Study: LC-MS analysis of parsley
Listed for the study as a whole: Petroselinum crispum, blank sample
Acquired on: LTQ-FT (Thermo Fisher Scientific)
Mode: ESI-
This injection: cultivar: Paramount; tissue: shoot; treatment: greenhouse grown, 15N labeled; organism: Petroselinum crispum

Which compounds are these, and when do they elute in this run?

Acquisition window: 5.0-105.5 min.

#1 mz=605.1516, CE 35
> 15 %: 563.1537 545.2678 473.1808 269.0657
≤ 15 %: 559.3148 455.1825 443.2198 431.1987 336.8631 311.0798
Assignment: The ion is C28H29O15-. (p = 0.90). tR 74.81 min.
Annotated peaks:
473.1808 C25H29O9-
269.0657 C12H13O7-

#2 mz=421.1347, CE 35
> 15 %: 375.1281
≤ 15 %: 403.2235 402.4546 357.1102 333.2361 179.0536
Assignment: The ion is C17H25O12-. (p = 0.99). tR 26.30 min.
Annotated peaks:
375.1281 C16H23O10-

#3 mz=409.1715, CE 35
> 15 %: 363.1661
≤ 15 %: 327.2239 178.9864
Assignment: The ion is C17H29O11-. (p = 0.92). tR 27.75 min.
Annotated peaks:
363.1661 C16H27O9-

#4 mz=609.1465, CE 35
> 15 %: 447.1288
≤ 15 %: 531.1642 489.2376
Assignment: The ion is C27H29O16-. (p = 0.94). tR 36.06 min.
Annotated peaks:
447.1288 C22H23O10-

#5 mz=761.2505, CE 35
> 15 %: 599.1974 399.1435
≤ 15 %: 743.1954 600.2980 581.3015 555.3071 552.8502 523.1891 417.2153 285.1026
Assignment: The ion is C33H45O20-. (p = 0.96). tR 43.53 min.
Annotated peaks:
599.1974 C27H35O15-
399.1435 C22H23O7-

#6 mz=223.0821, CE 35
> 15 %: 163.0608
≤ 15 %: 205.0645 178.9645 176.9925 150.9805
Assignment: The ion is C8H15O7-. (p = 0.98). tR 5.53 min.
Annotated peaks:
163.0608 C6H11O5-
